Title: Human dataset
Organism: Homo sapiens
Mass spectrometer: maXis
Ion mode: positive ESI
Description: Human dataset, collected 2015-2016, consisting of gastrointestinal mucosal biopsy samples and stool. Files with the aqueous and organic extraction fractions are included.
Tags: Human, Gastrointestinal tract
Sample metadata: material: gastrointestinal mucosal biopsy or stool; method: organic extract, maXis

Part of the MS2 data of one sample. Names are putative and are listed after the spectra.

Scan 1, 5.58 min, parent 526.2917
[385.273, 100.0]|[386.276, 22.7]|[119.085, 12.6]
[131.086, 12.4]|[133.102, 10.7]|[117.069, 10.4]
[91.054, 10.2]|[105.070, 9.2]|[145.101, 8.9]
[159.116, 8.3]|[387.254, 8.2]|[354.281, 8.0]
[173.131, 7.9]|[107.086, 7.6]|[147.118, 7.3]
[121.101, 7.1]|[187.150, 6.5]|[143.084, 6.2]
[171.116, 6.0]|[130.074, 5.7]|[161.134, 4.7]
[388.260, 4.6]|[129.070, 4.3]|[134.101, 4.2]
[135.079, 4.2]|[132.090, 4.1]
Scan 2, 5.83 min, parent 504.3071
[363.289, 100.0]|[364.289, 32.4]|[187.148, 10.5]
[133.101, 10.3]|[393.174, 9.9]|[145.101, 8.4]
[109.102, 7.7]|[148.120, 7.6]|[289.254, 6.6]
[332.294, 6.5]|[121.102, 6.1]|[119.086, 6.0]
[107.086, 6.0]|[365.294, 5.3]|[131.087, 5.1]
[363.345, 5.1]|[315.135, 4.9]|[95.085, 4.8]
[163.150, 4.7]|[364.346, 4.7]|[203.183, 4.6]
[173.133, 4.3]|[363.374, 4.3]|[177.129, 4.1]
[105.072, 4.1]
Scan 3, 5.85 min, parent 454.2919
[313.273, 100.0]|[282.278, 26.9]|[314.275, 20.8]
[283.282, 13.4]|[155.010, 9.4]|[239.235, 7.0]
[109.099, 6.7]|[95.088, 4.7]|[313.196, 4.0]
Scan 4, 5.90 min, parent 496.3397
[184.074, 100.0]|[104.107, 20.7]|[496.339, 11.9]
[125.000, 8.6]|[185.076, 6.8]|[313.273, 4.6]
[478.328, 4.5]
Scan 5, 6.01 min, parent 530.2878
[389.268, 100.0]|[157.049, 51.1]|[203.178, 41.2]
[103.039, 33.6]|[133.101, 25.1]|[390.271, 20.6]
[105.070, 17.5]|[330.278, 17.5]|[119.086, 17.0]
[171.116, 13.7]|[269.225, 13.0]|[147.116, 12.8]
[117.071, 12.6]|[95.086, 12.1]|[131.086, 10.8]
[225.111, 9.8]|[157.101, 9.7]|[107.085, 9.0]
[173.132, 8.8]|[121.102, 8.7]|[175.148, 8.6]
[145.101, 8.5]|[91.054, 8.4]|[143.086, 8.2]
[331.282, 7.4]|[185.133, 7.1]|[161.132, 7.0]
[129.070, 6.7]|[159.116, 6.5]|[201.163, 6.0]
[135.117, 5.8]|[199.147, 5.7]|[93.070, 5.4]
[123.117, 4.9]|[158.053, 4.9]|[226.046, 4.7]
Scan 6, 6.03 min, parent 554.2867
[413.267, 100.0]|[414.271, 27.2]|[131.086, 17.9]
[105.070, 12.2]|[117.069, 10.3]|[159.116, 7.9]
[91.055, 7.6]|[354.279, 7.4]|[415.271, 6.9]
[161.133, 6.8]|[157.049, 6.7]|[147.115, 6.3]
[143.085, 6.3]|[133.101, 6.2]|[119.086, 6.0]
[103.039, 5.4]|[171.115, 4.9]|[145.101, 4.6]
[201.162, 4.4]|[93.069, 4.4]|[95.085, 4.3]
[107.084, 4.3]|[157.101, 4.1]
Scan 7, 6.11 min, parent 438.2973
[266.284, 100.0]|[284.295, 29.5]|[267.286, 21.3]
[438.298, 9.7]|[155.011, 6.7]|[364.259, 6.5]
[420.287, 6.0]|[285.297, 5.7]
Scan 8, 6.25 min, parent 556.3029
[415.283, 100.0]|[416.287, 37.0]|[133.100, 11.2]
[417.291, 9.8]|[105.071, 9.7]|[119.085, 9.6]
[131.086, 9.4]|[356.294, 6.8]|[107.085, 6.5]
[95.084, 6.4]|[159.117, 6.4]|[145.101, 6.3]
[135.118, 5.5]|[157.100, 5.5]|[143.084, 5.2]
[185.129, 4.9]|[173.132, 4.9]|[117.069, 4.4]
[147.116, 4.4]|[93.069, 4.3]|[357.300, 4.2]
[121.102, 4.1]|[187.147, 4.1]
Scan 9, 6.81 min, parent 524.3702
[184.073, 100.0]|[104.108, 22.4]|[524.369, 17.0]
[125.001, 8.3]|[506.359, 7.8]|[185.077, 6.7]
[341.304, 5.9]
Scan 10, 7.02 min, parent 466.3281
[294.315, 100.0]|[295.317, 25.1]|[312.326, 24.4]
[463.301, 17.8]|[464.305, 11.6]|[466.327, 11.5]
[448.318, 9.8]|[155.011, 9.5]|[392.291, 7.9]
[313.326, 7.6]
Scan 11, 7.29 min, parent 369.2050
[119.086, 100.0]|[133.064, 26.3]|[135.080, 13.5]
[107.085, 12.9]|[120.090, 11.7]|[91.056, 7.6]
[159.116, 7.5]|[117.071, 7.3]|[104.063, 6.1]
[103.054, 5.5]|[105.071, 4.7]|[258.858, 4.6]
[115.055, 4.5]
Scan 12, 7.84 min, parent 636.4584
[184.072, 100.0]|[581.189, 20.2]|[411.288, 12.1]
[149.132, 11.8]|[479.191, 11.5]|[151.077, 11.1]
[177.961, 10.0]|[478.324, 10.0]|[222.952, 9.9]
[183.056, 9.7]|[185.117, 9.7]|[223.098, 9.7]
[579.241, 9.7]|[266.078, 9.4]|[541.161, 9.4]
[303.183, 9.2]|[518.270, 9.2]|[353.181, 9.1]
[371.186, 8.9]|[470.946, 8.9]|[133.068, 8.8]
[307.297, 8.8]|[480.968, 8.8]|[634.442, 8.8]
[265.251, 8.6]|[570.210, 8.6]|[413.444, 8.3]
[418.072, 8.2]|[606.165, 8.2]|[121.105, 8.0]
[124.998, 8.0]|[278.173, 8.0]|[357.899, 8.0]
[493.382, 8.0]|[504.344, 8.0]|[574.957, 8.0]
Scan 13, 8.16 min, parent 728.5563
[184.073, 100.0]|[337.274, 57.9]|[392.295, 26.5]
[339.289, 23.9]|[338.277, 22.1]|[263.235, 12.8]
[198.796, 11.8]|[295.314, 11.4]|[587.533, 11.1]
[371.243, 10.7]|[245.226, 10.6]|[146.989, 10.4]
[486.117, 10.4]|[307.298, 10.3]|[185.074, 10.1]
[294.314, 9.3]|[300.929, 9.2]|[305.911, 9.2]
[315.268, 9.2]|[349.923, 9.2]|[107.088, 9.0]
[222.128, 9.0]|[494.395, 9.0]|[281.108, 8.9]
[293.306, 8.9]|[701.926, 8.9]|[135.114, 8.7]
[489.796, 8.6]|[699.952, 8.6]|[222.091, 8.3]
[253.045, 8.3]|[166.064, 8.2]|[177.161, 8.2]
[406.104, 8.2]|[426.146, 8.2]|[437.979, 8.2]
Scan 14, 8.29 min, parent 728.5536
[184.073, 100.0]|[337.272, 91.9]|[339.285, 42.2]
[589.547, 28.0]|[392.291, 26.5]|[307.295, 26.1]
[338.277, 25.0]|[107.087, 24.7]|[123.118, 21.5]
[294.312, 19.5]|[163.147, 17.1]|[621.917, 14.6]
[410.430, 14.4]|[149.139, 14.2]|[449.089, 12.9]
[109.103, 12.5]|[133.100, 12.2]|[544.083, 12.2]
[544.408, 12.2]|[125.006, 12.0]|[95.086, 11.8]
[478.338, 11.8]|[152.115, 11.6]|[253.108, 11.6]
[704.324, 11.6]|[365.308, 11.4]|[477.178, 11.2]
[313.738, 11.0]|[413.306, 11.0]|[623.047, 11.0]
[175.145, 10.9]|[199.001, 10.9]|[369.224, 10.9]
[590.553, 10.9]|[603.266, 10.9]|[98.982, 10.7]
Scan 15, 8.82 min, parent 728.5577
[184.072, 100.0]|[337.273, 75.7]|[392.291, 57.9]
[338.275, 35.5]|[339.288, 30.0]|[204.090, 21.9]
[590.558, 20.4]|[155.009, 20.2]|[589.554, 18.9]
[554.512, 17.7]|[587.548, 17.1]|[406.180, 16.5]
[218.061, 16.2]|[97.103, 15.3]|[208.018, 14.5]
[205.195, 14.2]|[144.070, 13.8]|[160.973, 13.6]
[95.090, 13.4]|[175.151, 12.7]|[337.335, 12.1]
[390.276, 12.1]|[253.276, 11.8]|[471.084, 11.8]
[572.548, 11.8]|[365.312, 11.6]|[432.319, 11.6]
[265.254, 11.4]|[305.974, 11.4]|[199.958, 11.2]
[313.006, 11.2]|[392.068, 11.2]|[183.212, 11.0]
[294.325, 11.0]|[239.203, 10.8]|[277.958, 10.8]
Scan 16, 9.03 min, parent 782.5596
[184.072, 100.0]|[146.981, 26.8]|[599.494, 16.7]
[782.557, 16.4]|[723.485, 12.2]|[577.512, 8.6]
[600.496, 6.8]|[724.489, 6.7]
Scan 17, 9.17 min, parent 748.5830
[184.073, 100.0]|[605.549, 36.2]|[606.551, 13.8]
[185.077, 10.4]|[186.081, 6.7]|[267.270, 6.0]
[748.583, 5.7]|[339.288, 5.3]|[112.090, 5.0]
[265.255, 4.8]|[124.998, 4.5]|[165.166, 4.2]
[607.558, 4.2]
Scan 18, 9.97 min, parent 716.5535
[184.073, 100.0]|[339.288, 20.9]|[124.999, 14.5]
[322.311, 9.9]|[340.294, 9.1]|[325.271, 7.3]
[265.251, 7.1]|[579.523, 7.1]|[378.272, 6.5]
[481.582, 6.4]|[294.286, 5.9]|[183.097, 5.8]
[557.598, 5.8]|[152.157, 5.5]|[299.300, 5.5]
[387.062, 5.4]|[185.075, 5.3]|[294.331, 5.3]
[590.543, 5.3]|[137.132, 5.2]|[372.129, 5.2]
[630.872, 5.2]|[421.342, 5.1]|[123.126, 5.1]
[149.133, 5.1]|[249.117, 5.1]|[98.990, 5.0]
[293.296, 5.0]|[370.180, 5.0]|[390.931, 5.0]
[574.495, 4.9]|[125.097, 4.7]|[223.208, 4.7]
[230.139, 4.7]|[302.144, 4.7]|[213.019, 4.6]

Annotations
1 (526.2917): [M+H]+ of LPE 22:6, C27H44NO7P (rule-based lipid annotation).
Peaks: 91.054: C7H7+; 105.070: C8H9+; 107.086: C8H11+; 117.069: C9H9+; 119.085: C9H11+; 121.101: C9H13+; 129.070: C10H9+; 131.086: C10H11+; 133.102: C10H13+; 135.079: C9H11O+; 143.084: C11H11+; 145.101: C11H13+; 159.116: C12H15+; 171.116: C13H15+; 173.131: C13H17+; 354.281: C24H36NO+; 385.273: C25H37O3+; 387.254: C24H35O4+; 388.260: C20H39NO4P+
2 (504.3071): LPE 20:3, C25H46NO7P, [M+H]+; lysophosphatidylethanolamine by its class-specific fragments.
Peaks: 95.085: C7H11+; 107.086: C8H11+; 109.102: C8H13+; 119.086: C9H11+; 133.101: C10H13+; 145.101: C11H13+; 173.133: C13H17+; 187.148: C14H19+; 289.254: C20H33O+; 315.135: C15H24O5P+; 332.294: C22H38NO+; 363.289: C23H39O3+
3 (454.2919): lysophosphatidylethanolamine; LPE 16:0; C21H44NO7P; [M+H]+.
Peaks: 155.010: C3H8O5P+; 239.235: C16H31O+; 282.278: C18H36NO+; 313.273: C19H37O3+
4 (496.3397): Lipid: LPC 16:0 (C24H50NO7P, [M+H]+).
Peaks: 104.107: C5H14NO+; 125.000: C2H6O4P+; 313.273: C19H37O3+; 478.328: C24H49NO6P+ loss of H2O; 496.339: C24H51NO7P+ precursor
5 (530.2878): C26H45NO8P+; most likely C26H44NO8P as [M+H]+. No structure assigned. Class: Glycerophospholipids.
Peaks: 91.054: C7H7+; 93.070: C7H9+; 95.086: C7H11+; 103.039: C4H7O3+; 105.070: C8H9+; 107.085: C8H11+; 117.071: C9H9+; 119.086: C9H11+; 121.102: C9H13+; 123.117: C9H15+; 129.070: C10H9+; 131.086: C10H11+; 133.101: C10H13+; 135.117: C10H15+; 143.086: C11H11+; 145.101: C11H13+; 147.116: C11H15+; 157.049: C7H9O4+; 157.101: C12H13+; 159.116: C12H15+; 161.132: C12H17+; 171.116: C13H15+; 173.132: C13H17+; 175.148: C13H19+; 185.133: C14H17+; 199.147: C15H19+; 201.163: C15H21+; 203.178: C15H23+; 225.111: C12H17O4+; 226.046: C6H13NO6P+; 269.225: C20H29+; 330.278: C22H36NO+; 389.268: C24H37O4+
Possible structures for C26H44NO8P [M+H]+ (probability): CCCCCC=CCC=CCC=CCC=CCCCC(=O)OCC(COP(=O)(O)OCCN)OC=O (in silico): 0.07; CCCCCC=CCC=CCC=CCC=CCCCC(=O)OC(COC=O)COP(=O)(O)OCCN (in silico): 0.06; not listed: 0.87
6 (554.2867): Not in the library, but it fragments like LPE 22:6 offset by +27.9949 = +CO. Formula C28H44NO8P, [M+H]+. Treat the relationship as a lead only.
Peaks: 91.055: C7H7+; 93.069: C7H9+; 95.085: C7H11+; 105.070: C8H9+; 107.084: C8H11+; 117.069: C9H9+; 119.086: C9H11+; 131.086: C10H11+; 133.101: C10H13+; 143.085: C11H11+; 145.101: C11H13+; 147.115: C11H15+; 157.049: C7H9O4+; 157.101: C12H13+; 159.116: C12H15+; 161.133: C12H17+; 171.115: C13H15+; 201.162: C15H21+; 354.279: C24H36NO+; 413.267: C26H37O4+
7 (438.2973): C21H44NO6P, seen as [M+H]+: LPE O-16:1.
Peaks: 155.011: C3H8O5P+; 266.284: C18H36N+; 284.295: C18H38NO+; 364.259: C18H39NO4P+ loss of C3H6O2; 420.287: C21H43NO5P+ loss of H2O; 438.298: C21H45NO6P+ precursor
8 (556.3029): Ion formula C28H47NO8P+; adduct and structure open. Class: Glycerophospholipids. Estimated probability 0.97.
Peaks: 93.069: C7H9+; 95.084: C7H11+; 107.085: C8H11+; 117.069: C9H9+; 119.085: C9H11+; 131.086: C10H11+; 133.100: C10H13+; 135.118: C10H15+; 143.084: C11H11+; 145.101: C11H13+; 147.116: C11H15+; 157.100: C12H13+; 159.117: C12H15+; 173.132: C13H17+; 187.147: C14H19+; 356.294: C24H38NO+; 357.300: C21H41O4+; 415.283: C26H39O4+
9 (524.3702): lysophosphatidylcholine; LPC 18:0; C26H54NO7P; [M+H]+. Branching and the place of the chain on the backbone are not determined.
Peaks: 104.108: C5H14NO+; 125.001: C2H6O4P+; 341.304: C21H41O3+; 506.359: C26H53NO6P+ loss of H2O; 524.369: C26H55NO7P+ precursor
10 (466.3281): C23H49NO6P+; most likely C23H48NO6P as [M+H]+. No structure assigned. Estimated probability 0.95.
Peaks: 155.011: C3H8O5P+; 294.315: C20H40N+; 312.326: C20H42NO+; 392.291: C20H43NO4P+ loss of C3H6O2; 448.318: C23H47NO5P+ loss of H2O; 466.327: C23H49NO6P+ precursor
Possible structures for C23H48NO6P [M+H]+ (probability): CCCCCCCCC=CCCCCCCCCNCCOP(=O)(O)OCC(O)CO (in silico): 0.09; not listed: 0.91
11 (369.2050): Ion formula C23H29O4+; adduct and structure open. Class: Benzene and substituted derivatives. Estimated probability 0.99.
Peaks: 103.054: C8H7+; 107.085: C8H11+; 115.055: C9H7+; 117.071: C9H9+; 119.086: C9H11+; 133.064: C9H9O+; 135.080: C9H11O+; 159.116: C12H15+
Possible structures for C23H28O4 [M+H]+ (probability): Cc1ccc(C2OCC3(CO2)COC(c2ccc(C)cc2C)OC3)c(C)c1: 0.06; Cc1cc(C)cc(C2OCC3(CO2)COC(c2cc(C)cc(C)c2)OC3)c1: 0.05; Cc1ccc(C2OCC3(CO2)COC(c2ccc(C)c(C)c2)OC3)cc1C (in silico): 0.05; Cc1ccc(C)c(C2OCC3(CO2)COC(c2cc(C)ccc2C)OC3)c1: 0.04; Cc1cccc(C)c1C1OCC2(CO1)COC(c1c(C)cccc1C)OC2: 0.03; not listed: 0.77
12 (636.4584): Level 3: PC 25:0 | C33H66NO8P | [M+H]+.
Peaks: 149.132: C11H17+; 185.117: C10H17O3+; 265.251: C18H33O+; 266.078: C9H17NO6P+; 278.173: C16H24NO3+; 307.297: C21H39O+; 411.288: C20H44O6P+; 478.324: C24H49NO6P+; 493.382: C30H54O3P+; 504.344: C26H51NO6P+
13 (728.5563): Tentative composition C41H79NO7P+. Class: Glycerophospholipids.
Peaks: 166.064: C12H8N+; 222.091: C15H12NO+; 222.128: C16H16N+; 245.226: C18H29+; 253.045: C8H14O7P+; 263.235: C18H31O+; 294.314: C20H40N+; 307.298: C21H39O+; 315.268: C22H35O+; 337.274: C21H37O3+; 339.289: C21H39O3+; 392.295: C27H38NO+; 494.395: C26H57NO5P+
14 (728.5536): Tentative composition C41H79NO7P+.
Peaks: 95.086: C7H11+; 133.100: C10H13+; 163.147: C12H19+; 337.272: C21H37O3+; 339.285: C21H39O3+; 544.408: C30H59NO5P+
15 (728.5577): Tentative composition C41H79NO7P+. Class: Glycerophospholipids.
Peaks: 155.009: C3H8O5P+; 205.195: C15H25+; 265.254: C18H33O+; 337.273: C21H37O3+; 339.288: C21H39O3+; 432.319: C23H47NO4P+; 554.512: C34H68NO4+; 587.548: C36H76O3P+; 589.554: C39H73O3+
16 (782.5596): Ion formula C42H82NNaO8P+; adduct and structure open. Class: Glycerophospholipids.
Peaks: 146.981: C2H5NaO4P+; 723.485: C39H73NaO8P+ loss of C3H9N; 724.489: C38H72NNaO8P+ loss of C4H10; 782.557: C42H82NNaO8P+ precursor
17 (748.5830): Level 3: PC 33:0 | C41H82NO8P | [M+H]+.
Peaks: 124.998: C2H6O4P+; 339.288: C21H39O3+; 605.549: C39H73O4+; 748.583: C41H83NO8P+ precursor
18 (716.5535): Level 3: PC O-32:2 | C40H78NO7P | [M+H]+.
Peaks: 124.999: C2H6O4P+; 125.097: C8H13O+; 137.132: C10H17+; 149.133: C11H17+; 230.139: C11H20NO4+; 265.251: C18H33O+; 322.311: C21H40NO+; 325.271: C20H37O3+; 339.288: C21H39O3+; 421.342: C23H50O4P+; 574.495: C33H69NO4P+
